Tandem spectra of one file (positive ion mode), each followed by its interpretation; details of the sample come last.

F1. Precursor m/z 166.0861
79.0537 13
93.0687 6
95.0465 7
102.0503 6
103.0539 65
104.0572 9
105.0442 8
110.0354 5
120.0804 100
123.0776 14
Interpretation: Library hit: Phenylalanine; C9H11NO2; [M+H]+; NC(Cc1ccccc1)C(=O)O. (Carboxylic acids and derivatives). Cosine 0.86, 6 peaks. RT = 31 s.
Peak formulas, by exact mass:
- 79.0537 C6H7+ (C3H5NO2 lost)
- 93.0687 C7H9+ (C2H3NO2 lost)
- 103.0539 C8H7+ (CH5NO2 lost)
- 120.0804 C8H10N+ phenylalanine immonium

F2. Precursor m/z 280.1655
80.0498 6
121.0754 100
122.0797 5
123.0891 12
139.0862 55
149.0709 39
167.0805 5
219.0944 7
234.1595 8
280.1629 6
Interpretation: Ion C14H22N3O3+, likely [M+H]+ of C14H21N3O3; structure open. Likely class: Carboxylic acids and derivatives. RT = 187 s.
Candidates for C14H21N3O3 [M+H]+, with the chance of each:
- 6% Cc1nc(C)c(C(=O)NC(CC(C)C)C(=O)O)nc1C
- 4% CCC(C)C(NC(=O)c1nc(C)c(C)nc1C)C(=O)O
- 90% none of these
Peak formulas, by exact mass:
- 80.0498 C5H6N+
- 121.0754 C7H9N2+
- 139.0862 C7H11N2O+
- 149.0709 C8H9N2O+
- 167.0805 C8H11N2O2+
- 234.1595 C13H20N3O+ (CH2O2 lost)
- 280.1629 C14H22N3O3+ (precursor)

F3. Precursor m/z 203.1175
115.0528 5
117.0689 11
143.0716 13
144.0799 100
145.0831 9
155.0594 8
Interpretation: C12H14N2O, seen as [M+H]+. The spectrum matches N-Acetyltryptamine, C(CNC(C)=O)c1c[nH]c2ccccc12 (MSI level 2). (Organoheterocyclic compounds > Indoles and derivatives). RT = 188 s.
Peak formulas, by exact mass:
- 115.0528 C9H7+ (C3H8N2O lost)
- 117.0689 C9H9+ (C3H6N2O lost)
- 143.0716 C10H9N+•
- 144.0799 C10H10N+ (C2H5NO lost)
- 155.0594 C10H7N2+ (C2H8O lost)

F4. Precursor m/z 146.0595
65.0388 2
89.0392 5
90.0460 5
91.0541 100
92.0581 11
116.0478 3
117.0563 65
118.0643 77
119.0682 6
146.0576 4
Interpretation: The ion is C9H8NO+. RT = 174 s.
Peak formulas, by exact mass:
- 89.0392 C7H5+ (C2H3NO lost)
- 91.0541 C7H7+ (C2HNO lost)
- 117.0563 C8H7N+•
- 118.0643 C8H8N+ (CO lost)

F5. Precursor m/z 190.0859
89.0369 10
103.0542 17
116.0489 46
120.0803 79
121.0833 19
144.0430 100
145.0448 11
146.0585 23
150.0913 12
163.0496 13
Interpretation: Ion C11H12NO2+, likely [M+H]+ of C11H11NO2; structure open. RT = 144 s.
Peak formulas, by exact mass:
- 103.0542 C8H7+ (C3H5NO2 lost)
- 116.0489 C8H6N+ (C3H6O2 lost)
- 120.0803 C8H10N+ (C3H2O2 lost)
- 144.0430 C9H6NO+ (C2H6O lost)
- 146.0585 C9H8NO+ (C2H4O lost)

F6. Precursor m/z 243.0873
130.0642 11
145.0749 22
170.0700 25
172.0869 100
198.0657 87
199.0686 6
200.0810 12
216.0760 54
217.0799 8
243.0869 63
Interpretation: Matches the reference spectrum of lumichrome. Formula C12H10N4O2, ion [M+H]+, structure c1(C)cc2nc3nc(O)nc(O)c3nc2cc1C. Belongs to Organoheterocyclic compounds > Pteridines and derivatives. RT = 184 s.
Peak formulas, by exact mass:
- 130.0642 C9H8N+
- 145.0749 C9H9N2+ (C3H2N2O2 lost)
- 170.0700 C10H8N3+ (C2H3NO2 lost)
- 172.0869 C10H10N3+ (C2HNO2 lost)
- 198.0657 C11H8N3O+ (CH3NO lost)
- 200.0810 C11H10N3O+ (HNCO lost)
- 216.0760 C11H10N3O2+ (HCN lost)
- 243.0869 C12H11N4O2+ (precursor)

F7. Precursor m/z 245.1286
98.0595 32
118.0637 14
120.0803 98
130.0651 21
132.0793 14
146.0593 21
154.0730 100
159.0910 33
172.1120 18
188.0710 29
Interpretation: The ion is C14H17N2O2+. Likely class: Carboxylic acids and derivatives. RT = 174 s.
Peak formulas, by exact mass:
- 98.0595 C5H8NO+
- 118.0637 C8H8N+
- 120.0803 C8H10N+
- 130.0651 C9H8N+
- 132.0793 C9H10N+
- 146.0593 C9H8NO+ (C5H9NO lost)
- 154.0730 C7H10N2O2+•
- 159.0910 C10H11N2+ (C4H6O2 lost)
- 172.1120 C12H14N+ (C2H3NO2 lost)

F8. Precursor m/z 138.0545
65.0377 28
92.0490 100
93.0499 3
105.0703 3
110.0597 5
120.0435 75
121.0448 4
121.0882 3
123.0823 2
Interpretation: C7H7NO2, seen as [M+H]+. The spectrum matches 2-Aminobenzoic acid, Nc1ccccc1C(=O)O (MSI level 2). The spectrum does not separate it from 2-Pyridylacetic acid (O=C(O)Cc1ccccn1). Class: Benzene and substituted derivatives. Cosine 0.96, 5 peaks. RT = 112 s.
Peak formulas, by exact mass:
- 65.0377 C5H5+ (C2H3NO2 lost)
- 92.0490 C6H6N+ (CH2O2 lost)
- 120.0435 C7H6NO+ (H2O lost)

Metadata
Organism: Volutella ciliata
Acquired on: impact HD
Preparation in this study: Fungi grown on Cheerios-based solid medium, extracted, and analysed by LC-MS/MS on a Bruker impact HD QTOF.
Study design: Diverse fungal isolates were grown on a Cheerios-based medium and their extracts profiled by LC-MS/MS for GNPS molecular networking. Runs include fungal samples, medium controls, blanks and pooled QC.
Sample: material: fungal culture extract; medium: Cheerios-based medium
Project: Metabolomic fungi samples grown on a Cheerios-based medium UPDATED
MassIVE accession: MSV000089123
